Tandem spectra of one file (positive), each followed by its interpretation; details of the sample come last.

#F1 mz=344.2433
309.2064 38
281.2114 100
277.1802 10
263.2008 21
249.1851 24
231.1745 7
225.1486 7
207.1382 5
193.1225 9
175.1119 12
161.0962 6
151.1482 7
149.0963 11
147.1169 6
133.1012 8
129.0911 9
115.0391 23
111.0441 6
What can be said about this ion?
The ion is C18H34NO5+. Estimated probability 1.00. Observed at 9.7 min.
Fragment ions: 111.0441 C6H7O2+ | 115.0391 C5H7O3+ | 129.0911 C7H13O2+ | 133.1012 C10H13+ | 147.1169 C11H15+ | 149.0963 C10H13O+ | 151.1482 C11H19+ | 161.0962 C11H13O+ | 175.1119 C12H15O+ | 225.1486 C13H21O3+ | 231.1745 C16H23O+ | 249.1851 C16H25O2+ | 263.2008 C17H27O2+ | 277.1802 C17H25O3+ | 281.2114 C17H29O3+ | 309.2064 C18H29O4+

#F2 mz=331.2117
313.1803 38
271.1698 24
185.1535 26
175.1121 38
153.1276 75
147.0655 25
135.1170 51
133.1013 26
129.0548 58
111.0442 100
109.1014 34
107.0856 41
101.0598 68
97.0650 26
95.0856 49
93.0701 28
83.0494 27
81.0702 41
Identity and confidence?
C17H31O6+; most likely C17H30O6 as [M+H]+. No structure assigned. Likely class: Fatty Acyls. Estimated probability 0.97. Observed at 9.7 min.
Fragment ions: 81.0702 C6H9+ | 83.0494 C5H7O+ | 93.0701 C7H9+ | 95.0856 C7H11+ | 97.0650 C6H9O+ | 101.0598 C5H9O2+ | 107.0856 C8H11+ | 109.1014 C8H13+ | 111.0442 C6H7O2+ | 129.0548 C6H9O3+ | 133.1013 C10H13+ | 135.1170 C10H15+ | 147.0655 C6H11O4+ | 153.1276 C10H17O+ | 175.1121 C12H15O+ | 185.1535 C11H21O2+

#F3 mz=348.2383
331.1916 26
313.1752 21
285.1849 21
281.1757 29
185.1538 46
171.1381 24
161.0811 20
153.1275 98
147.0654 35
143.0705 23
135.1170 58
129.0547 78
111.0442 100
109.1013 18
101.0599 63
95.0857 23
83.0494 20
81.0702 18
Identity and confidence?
C17H34NO6+; most likely C17H30O6 as [M+NH4]+. No structure assigned. Likely class: Fatty Acyls. Estimated probability 0.96. Observed at 9.7 min.
Fragment ions: 81.0702 C6H9+ | 83.0494 C5H7O+ | 95.0857 C7H11+ | 101.0599 C5H9O2+ | 109.1013 C8H13+ | 111.0442 C6H7O2+ | 129.0547 C6H9O3+ | 135.1170 C10H15+ | 143.0705 C7H11O3+ | 147.0654 C6H11O4+ | 153.1275 C10H17O+ | 161.0811 C7H13O4+ | 171.1381 C10H19O2+ | 185.1538 C11H21O2+ | 281.1757 C16H25O4+

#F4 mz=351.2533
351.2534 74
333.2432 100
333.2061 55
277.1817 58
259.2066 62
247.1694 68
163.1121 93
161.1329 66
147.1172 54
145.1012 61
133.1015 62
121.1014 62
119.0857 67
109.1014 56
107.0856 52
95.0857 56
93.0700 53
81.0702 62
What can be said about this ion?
The ion is C21H35O4+. Estimated probability 1.00. Observed at 9.7 min.
Fragment ions: 81.0702 C6H9+ | 93.0700 C7H9+ | 95.0857 C7H11+ | 107.0856 C8H11+ | 109.1014 C8H13+ | 119.0857 C9H11+ | 121.1014 C9H13+ | 133.1015 C10H13+ | 145.1012 C11H13+ | 147.1172 C11H15+ | 161.1329 C12H17+ | 163.1121 C11H15O+ | 247.1694 C16H23O2+ | 259.2066 C18H27O+ | 333.2432 C21H33O3+ | 351.2534 precursor

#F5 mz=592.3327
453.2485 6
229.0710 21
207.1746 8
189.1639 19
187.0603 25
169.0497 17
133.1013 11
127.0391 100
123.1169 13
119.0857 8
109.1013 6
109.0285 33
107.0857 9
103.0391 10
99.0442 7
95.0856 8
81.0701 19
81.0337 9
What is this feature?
C28H50NO12+; most likely C28H46O12 as [M+NH4]+. No structure assigned. Estimated probability 0.99. Observed at 9.7 min.
Fragment ions: 81.0337 C5H5O+ | 81.0701 C6H9+ | 95.0856 C7H11+ | 99.0442 C5H7O2+ | 103.0391 C4H7O3+ | 107.0857 C8H11+ | 109.0285 C6H5O2+ | 109.1013 C8H13+ | 119.0857 C9H11+ | 123.1169 C9H15+ | 127.0391 C6H7O3+ | 133.1013 C10H13+ | 169.0497 C8H9O4+ | 187.0603 C8H11O5+ | 189.1639 C14H21+ | 207.1746 C14H23O+ | 229.0710 C10H13O6+

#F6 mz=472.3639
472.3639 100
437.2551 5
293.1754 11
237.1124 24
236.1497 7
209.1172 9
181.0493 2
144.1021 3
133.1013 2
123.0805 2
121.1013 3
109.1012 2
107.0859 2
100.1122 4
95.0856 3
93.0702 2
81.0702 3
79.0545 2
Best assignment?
Level 3: LDGTS 16:1 | C26H49NO6 | [M+H]+. The chain is known only by its carbons and double bonds. Observed at 9.7 min.
Fragment ions: 79.0545 C6H7+ | 81.0702 C6H9+ | 93.0702 C7H9+ | 95.0856 C7H11+ | 100.1122 C6H14N+ | 107.0859 C8H11+ | 109.1012 C8H13+ | 121.1013 C9H13+ | 123.0805 C8H11O+ | 133.1013 C10H13+ | 144.1021 C7H14NO2+ | 181.0493 C9H9O4+ | 209.1172 C12H17O3+ | 236.1497 C10H22NO5+ | 237.1124 C13H17O4+ | 472.3639 precursor

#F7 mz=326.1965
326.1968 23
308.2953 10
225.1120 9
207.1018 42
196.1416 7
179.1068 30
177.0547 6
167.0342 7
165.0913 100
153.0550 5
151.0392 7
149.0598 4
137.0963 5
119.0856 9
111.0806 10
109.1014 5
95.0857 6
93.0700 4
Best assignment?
The ion is C17H28NO5+. Estimated probability 0.92. Observed at 9.7 min.
Fragment ions: 93.0700 C7H9+ | 95.0857 C7H11+ | 109.1014 C8H13+ | 111.0806 C7H11O+ | 119.0856 C9H11+ | 137.0963 C9H13O+ | 149.0598 C9H9O2+ | 151.0392 C8H7O3+ | 153.0550 C8H9O3+ | 165.0913 C10H13O2+ | 167.0342 C8H7O4+ | 177.0547 C10H9O3+ | 179.1068 C11H15O2+ | 207.1018 C12H15O3+ | 225.1120 C12H17O4+ | 326.1968 precursor

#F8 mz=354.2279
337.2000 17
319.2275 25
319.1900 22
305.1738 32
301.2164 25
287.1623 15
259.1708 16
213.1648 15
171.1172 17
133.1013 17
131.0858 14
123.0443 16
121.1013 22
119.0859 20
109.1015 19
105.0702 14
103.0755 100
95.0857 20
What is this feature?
C19H32NO5+; most likely C19H28O5 as [M+NH4]+. No structure assigned. Estimated probability 0.97. Observed at 9.8 min.
Fragment ions: 95.0857 C7H11+ | 103.0755 C5H11O2+ | 105.0702 C8H9+ | 109.1015 C8H13+ | 119.0859 C9H11+ | 121.1013 C9H13+ | 123.0443 C7H7O2+ | 131.0858 C10H11+ | 133.1013 C10H13+ | 171.1172 C13H15+ | 213.1648 C16H21+ | 319.1900 C19H27O4+

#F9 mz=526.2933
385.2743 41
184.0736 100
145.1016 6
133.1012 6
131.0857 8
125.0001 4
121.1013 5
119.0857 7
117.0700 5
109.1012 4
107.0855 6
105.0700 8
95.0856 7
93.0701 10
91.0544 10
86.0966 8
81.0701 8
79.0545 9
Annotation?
The ion is C27H45NO7P+. Estimated probability 0.99. Observed at 9.8 min.
Fragment ions: 79.0545 C6H7+ | 81.0701 C6H9+ | 86.0966 C5H12N+ | 91.0544 C7H7+ | 93.0701 C7H9+ | 95.0856 C7H11+ | 105.0700 C8H9+ | 107.0855 C8H11+ | 109.1012 C8H13+ | 117.0700 C9H9+ | 119.0857 C9H11+ | 121.1013 C9H13+ | 125.0001 C2H6O4P+ | 131.0857 C10H11+ | 133.1012 C10H13+ | 145.1016 C11H13+ | 184.0736 C5H15NO4P+ | 385.2743 C25H37O3+

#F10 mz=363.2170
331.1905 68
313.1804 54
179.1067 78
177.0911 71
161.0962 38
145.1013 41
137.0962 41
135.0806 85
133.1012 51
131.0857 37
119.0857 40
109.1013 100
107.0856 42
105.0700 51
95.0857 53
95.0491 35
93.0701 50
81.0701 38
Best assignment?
C21H31O5+; most likely C21H30O5 as [M+H]+. No structure assigned. Estimated probability 0.93. Observed at 9.8 min.
Fragment ions: 81.0701 C6H9+ | 93.0701 C7H9+ | 95.0491 C6H7O+ | 95.0857 C7H11+ | 105.0700 C8H9+ | 107.0856 C8H11+ | 109.1013 C8H13+ | 119.0857 C9H11+ | 131.0857 C10H11+ | 133.1012 C10H13+ | 135.0806 C9H11O+ | 137.0962 C9H13O+ | 145.1013 C11H13+ | 161.0962 C11H13O+ | 177.0911 C11H13O2+ | 179.1067 C11H15O2+ | 313.1804 C20H25O3+ | 331.1905 C20H27O4+

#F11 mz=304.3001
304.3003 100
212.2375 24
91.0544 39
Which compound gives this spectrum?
Benzododecinium, CCCCCCCCCCCC[N+](C)(C)Cc1ccccc1 or a close isomer (C21H38N, [M]+). Likely class: Benzene and substituted derivatives. Estimated probability 0.97. Observed at 9.8 min.
Fragment ions: 91.0544 C7H7+ | 212.2375 C14H30N+ | 304.3003 precursor
Structure candidates for C21H38N [M]+, most likely first: Benzododecinium, CCCCCCCCCCCC[N+](C)(C)Cc1ccccc1 0.97 | other 0.03

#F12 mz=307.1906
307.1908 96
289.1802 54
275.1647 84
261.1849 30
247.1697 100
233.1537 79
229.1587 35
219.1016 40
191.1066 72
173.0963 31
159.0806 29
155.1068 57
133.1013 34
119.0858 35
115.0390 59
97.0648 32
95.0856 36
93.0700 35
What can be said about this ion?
The ion is C18H27O4+. Estimated probability 1.00. Observed at 9.8 min.
Fragment ions: 93.0700 C7H9+ | 95.0856 C7H11+ | 97.0648 C6H9O+ | 115.0390 C5H7O3+ | 119.0858 C9H11+ | 133.1013 C10H13+ | 155.1068 C9H15O2+ | 159.0806 C11H11O+ | 173.0963 C12H13O+ | 191.1066 C12H15O2+ | 219.1016 C13H15O3+ | 229.1587 C16H21O+ | 233.1537 C15H21O2+ | 247.1697 C16H23O2+ | 261.1849 C17H25O2+ | 275.1647 C17H23O3+ | 289.1802 C18H25O3+ | 307.1908 precursor

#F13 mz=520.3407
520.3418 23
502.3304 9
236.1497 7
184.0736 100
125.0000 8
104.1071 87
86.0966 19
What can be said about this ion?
Fragments are those of a lysophosphatidylcholine. Mass fits LPC 18:2, C26H50NO7P, as [M+H]+. Double-bond position and branching are not determined. Observed at 9.9 min.
Fragment ions: 86.0966 C5H12N+ | 104.1071 C5H14NO+ | 125.0000 C2H6O4P+ | 184.0736 C5H15NO4P+ | 502.3304 C26H49NO6P+ | 520.3418 precursor

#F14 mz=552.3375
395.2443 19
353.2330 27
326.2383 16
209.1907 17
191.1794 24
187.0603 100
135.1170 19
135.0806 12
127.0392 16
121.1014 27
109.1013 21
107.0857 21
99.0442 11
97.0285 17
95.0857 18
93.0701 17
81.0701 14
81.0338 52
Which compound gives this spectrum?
C26H50NO11+; most likely C26H46O11 as [M+NH4]+. No structure assigned. Likely class: Saccharolipids. Estimated probability 0.96. Observed at 9.9 min.
Fragment ions: 81.0338 C5H5O+ | 81.0701 C6H9+ | 93.0701 C7H9+ | 95.0857 C7H11+ | 97.0285 C5H5O2+ | 99.0442 C5H7O2+ | 107.0857 C8H11+ | 109.1013 C8H13+ | 121.1014 C9H13+ | 127.0392 C6H7O3+ | 135.0806 C9H11O+ | 135.1170 C10H15+ | 187.0603 C8H11O5+ | 191.1794 C14H23+ | 209.1907 C14H25O+

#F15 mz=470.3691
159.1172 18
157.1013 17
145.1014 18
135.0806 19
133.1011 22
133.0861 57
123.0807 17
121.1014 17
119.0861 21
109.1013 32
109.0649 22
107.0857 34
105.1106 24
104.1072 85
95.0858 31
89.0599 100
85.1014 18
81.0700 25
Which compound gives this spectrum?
The ion is C23H52NO8+. Estimated probability 1.00. Observed at 9.9 min.
Fragment ions: 81.0700 C6H9+ | 85.1014 C6H13+ | 89.0599 C4H9O2+ | 95.0858 C7H11+ | 107.0857 C8H11+ | 109.0649 C7H9O+ | 109.1013 C8H13+ | 119.0861 C9H11+ | 121.1014 C9H13+ | 123.0807 C8H11O+ | 133.0861 C6H13O3+ | 133.1011 C10H13+ | 135.0806 C9H11O+ | 145.1014 C11H13+ | 157.1013 C12H13+ | 159.1172 C12H15+

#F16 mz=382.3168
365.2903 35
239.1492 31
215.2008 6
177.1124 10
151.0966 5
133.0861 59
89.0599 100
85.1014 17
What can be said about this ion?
C19H44NO6+; most likely C19H40O6 as [M+NH4]+. No structure assigned. Likely class: Organooxygen compounds. Estimated probability 1.00. Observed at 9.9 min.
Fragment ions: 85.1014 C6H13+ | 89.0599 C4H9O2+ | 133.0861 C6H13O3+ | 151.0966 C6H15O4+ | 177.1124 C8H17O4+ | 239.1492 C10H23O6+ | 365.2903 C19H41O6+
Structure candidates for C19H40O6 [M+NH4]+, most likely first: 3,6,9,12,15-Pentaoxatetracosan-1-ol, CCCCCCCCCOCCOCCOCCOCCOCCO 0.30 | CC(C)CCCCCCOCCOCCOCCOCCOCCO 0.05 | CCCCCC(C)CCOCCOCCOCCOCCOCCO 0.03 | other 0.62

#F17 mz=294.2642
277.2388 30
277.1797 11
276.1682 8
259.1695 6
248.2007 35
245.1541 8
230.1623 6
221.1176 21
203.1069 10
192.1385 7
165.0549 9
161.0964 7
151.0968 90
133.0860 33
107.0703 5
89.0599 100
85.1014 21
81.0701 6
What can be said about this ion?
C15H36NO4+; most likely C15H32O4 as [M+NH4]+. No structure assigned. Estimated probability 0.92. Observed at 9.9 min.
Fragment ions: 81.0701 C6H9+ | 85.1014 C6H13+ | 107.0703 C4H11O3+ | 151.0968 C6H15O4+
Structure candidates for C15H32O4 [M+NH4]+, most likely first: 2-[2-(2-nonoxyethoxy)ethoxy]ethanol, CCCCCCCCCOCCOCCOCCO 0.45 | 2-[2-[2-(7-methyloctoxy)ethoxy]ethoxy]ethanol, CC(C)CCCCCCOCCOCCOCCO 0.04 | other 0.51

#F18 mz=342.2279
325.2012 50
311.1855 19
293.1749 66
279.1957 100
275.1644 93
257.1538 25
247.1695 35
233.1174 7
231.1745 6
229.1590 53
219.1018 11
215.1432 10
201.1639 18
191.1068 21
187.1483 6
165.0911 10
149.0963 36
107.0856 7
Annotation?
C18H32NO5+; most likely C18H28O5 as [M+NH4]+. No structure assigned. Estimated probability 0.99. Observed at 9.9 min.
Fragment ions: 107.0856 C8H11+ | 149.0963 C10H13O+ | 165.0911 C10H13O2+ | 187.1483 C14H19+ | 201.1639 C15H21+ | 215.1432 C15H19O+ | 229.1590 C16H21O+ | 231.1745 C16H23O+ | 247.1695 C16H23O2+ | 257.1538 C17H21O2+ | 275.1644 C17H23O3+ | 279.1957 C17H27O3+ | 293.1749 C17H25O4+ | 311.1855 C17H27O5+ | 325.2012 C18H29O5+

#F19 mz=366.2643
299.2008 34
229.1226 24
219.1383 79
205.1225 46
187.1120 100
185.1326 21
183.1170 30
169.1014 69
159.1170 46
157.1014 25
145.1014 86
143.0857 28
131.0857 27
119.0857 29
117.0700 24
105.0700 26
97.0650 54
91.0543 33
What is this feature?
C21H36NO4+; most likely C21H32O4 as [M+NH4]+. No structure assigned. Estimated probability 0.97. Observed at 10.0 min.
Fragment ions: 91.0543 C7H7+ | 97.0650 C6H9O+ | 105.0700 C8H9+ | 117.0700 C9H9+ | 119.0857 C9H11+ | 131.0857 C10H11+ | 143.0857 C11H11+ | 145.1014 C11H13+ | 157.1014 C12H13+ | 159.1170 C12H15+ | 169.1014 C13H13+ | 183.1170 C14H15+ | 185.1326 C14H17+ | 187.1120 C13H15O+ | 205.1225 C13H17O2+ | 219.1383 C14H19O2+ | 299.2008 C20H27O2+

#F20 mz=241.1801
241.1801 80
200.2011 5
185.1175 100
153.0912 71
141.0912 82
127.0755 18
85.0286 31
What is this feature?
The ion is C14H25O3+. Estimated probability 1.00. Observed at 10.0 min.
Fragment ions: 85.0286 C4H5O2+ | 127.0755 C7H11O2+ | 141.0912 C8H13O2+ | 153.0912 C9H13O2+ | 185.1175 C10H17O3+ | 241.1801 precursor

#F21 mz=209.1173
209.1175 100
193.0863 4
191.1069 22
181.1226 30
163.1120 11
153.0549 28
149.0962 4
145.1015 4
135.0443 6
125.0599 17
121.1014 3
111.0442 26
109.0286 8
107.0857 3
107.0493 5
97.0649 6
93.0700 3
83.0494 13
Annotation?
The ion is C12H17O3+. Estimated probability 1.00. Observed at 10.0 min.
Fragment ions: 83.0494 C5H7O+ | 93.0700 C7H9+ | 97.0649 C6H9O+ | 107.0493 C7H7O+ | 107.0857 C8H11+ | 109.0286 C6H5O2+ | 111.0442 C6H7O2+ | 121.1014 C9H13+ | 125.0599 C7H9O2+ | 135.0443 C8H7O2+ | 145.1015 C11H13+ | 149.0962 C10H13O+ | 153.0549 C8H9O3+ | 163.1120 C11H15O+ | 181.1226 C11H17O2+ | 191.1069 C12H15O2+ | 193.0863 C11H13O3+ | 209.1175 precursor

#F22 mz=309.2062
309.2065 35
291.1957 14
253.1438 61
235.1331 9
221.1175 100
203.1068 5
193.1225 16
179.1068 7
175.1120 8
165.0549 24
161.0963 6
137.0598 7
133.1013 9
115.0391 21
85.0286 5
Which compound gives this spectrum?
The ion is C18H29O4+. Estimated probability 1.00. Observed at 10.0 min.
Fragment ions: 85.0286 C4H5O2+ | 115.0391 C5H7O3+ | 133.1013 C10H13+ | 137.0598 C8H9O2+ | 161.0963 C11H13O+ | 165.0549 C9H9O3+ | 175.1120 C12H15O+ | 179.1068 C11H15O2+ | 193.1225 C12H17O2+ | 221.1175 C13H17O3+ | 235.1331 C14H19O3+ | 253.1438 C14H21O4+ | 291.1957 C18H27O3+ | 309.2065 precursor

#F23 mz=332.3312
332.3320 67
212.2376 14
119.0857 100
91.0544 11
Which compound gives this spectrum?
The ion is C23H42N+. Likely class: Benzene and substituted derivatives. Estimated probability 1.00. Observed at 10.1 min.
Fragment ions: 91.0544 C7H7+ | 119.0857 C9H11+ | 212.2376 C14H30N+ | 332.3320 precursor

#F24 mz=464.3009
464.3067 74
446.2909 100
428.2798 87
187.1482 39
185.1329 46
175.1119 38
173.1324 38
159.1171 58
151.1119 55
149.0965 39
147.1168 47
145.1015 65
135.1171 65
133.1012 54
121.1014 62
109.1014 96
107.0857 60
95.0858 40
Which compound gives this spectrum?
Unknown. Observed at 10.1 min.

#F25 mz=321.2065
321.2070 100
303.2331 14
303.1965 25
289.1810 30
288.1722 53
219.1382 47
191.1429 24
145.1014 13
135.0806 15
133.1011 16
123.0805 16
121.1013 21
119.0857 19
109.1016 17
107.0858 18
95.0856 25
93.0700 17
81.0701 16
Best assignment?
The ion is C19H29O4+. Estimated probability 1.00. Observed at 10.1 min.
Fragment ions: 81.0701 C6H9+ | 93.0700 C7H9+ | 95.0856 C7H11+ | 107.0858 C8H11+ | 109.1016 C8H13+ | 119.0857 C9H11+ | 121.1013 C9H13+ | 123.0805 C8H11O+ | 133.1011 C10H13+ | 135.0806 C9H11O+ | 145.1014 C11H13+ | 191.1429 C13H19O+ | 219.1382 C14H19O2+ | 288.1722 C18H24O3+• | 289.1810 C18H25O3+ | 303.1965 C19H27O3+ | 321.2070 precursor

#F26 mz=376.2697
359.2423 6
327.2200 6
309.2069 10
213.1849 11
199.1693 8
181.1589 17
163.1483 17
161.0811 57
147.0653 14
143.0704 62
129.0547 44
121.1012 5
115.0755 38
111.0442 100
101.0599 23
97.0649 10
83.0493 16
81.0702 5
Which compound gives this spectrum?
C19H38NO6+; most likely C19H34O6 as [M+NH4]+. No structure assigned. Estimated probability 1.00. Observed at 10.1 min.
Fragment ions: 81.0702 C6H9+ | 83.0493 C5H7O+ | 97.0649 C6H9O+ | 101.0599 C5H9O2+ | 111.0442 C6H7O2+ | 115.0755 C6H11O2+ | 121.1012 C9H13+ | 129.0547 C6H9O3+ | 143.0704 C7H11O3+ | 147.0653 C6H11O4+ | 161.0811 C7H13O4+ | 163.1483 C12H19+ | 181.1589 C12H21O+ | 199.1693 C12H23O2+ | 213.1849 C13H25O2+ | 309.2069 C18H29O4+ | 359.2423 C19H35O6+

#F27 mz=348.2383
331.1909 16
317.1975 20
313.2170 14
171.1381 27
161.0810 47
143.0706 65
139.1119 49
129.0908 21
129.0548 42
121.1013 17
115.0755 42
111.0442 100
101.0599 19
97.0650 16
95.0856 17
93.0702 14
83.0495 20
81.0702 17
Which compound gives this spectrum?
C17H34NO6+; most likely C17H30O6 as [M+NH4]+. No structure assigned. Likely class: Fatty Acyls. Estimated probability 0.96. Observed at 10.1 min.
Fragment ions: 81.0702 C6H9+ | 83.0495 C5H7O+ | 93.0702 C7H9+ | 95.0856 C7H11+ | 97.0650 C6H9O+ | 101.0599 C5H9O2+ | 111.0442 C6H7O2+ | 115.0755 C6H11O2+ | 121.1013 C9H13+ | 129.0548 C6H9O3+ | 129.0908 C7H13O2+ | 139.1119 C9H15O+ | 143.0706 C7H11O3+ | 161.0810 C7H13O4+ | 171.1381 C10H19O2+

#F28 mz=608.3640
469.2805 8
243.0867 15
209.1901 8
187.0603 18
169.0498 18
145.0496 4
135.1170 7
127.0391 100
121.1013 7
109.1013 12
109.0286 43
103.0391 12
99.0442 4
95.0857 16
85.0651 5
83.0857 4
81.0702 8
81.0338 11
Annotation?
C29H54NO12+; most likely C29H50O12 as [M+NH4]+. No structure assigned. Estimated probability 0.97. Observed at 10.1 min.
Fragment ions: 81.0338 C5H5O+ | 81.0702 C6H9+ | 83.0857 C6H11+ | 85.0651 C5H9O+ | 95.0857 C7H11+ | 99.0442 C5H7O2+ | 103.0391 C4H7O3+ | 109.0286 C6H5O2+ | 109.1013 C8H13+ | 121.1013 C9H13+ | 127.0391 C6H7O3+ | 135.1170 C10H15+ | 145.0496 C6H9O4+ | 169.0498 C8H9O4+ | 187.0603 C8H11O5+ | 209.1901 C14H25O+ | 243.0867 C11H15O6+

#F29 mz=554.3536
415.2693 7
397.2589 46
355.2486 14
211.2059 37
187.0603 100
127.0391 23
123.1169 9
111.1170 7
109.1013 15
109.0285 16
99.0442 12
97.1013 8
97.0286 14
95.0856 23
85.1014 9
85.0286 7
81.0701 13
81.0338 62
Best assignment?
C26H52NO11+; most likely C26H48O11 as [M+NH4]+. No structure assigned. Likely class: Saccharolipids. Estimated probability 0.99. Observed at 10.2 min.
Fragment ions: 81.0338 C5H5O+ | 81.0701 C6H9+ | 85.0286 C4H5O2+ | 85.1014 C6H13+ | 95.0856 C7H11+ | 97.0286 C5H5O2+ | 97.1013 C7H13+ | 99.0442 C5H7O2+ | 109.0285 C6H5O2+ | 109.1013 C8H13+ | 111.1170 C8H15+ | 123.1169 C9H15+ | 127.0391 C6H7O3+ | 187.0603 C8H11O5+ | 211.2059 C14H27O+

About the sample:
Source given for the study: Ocean Environmental Samples
Instrument: Q Exactive
This injection: method: Q Exactive LC-MS
Dataset: 220420 PlumesBlooms EnvMetabOrbi
Tags: Ocean
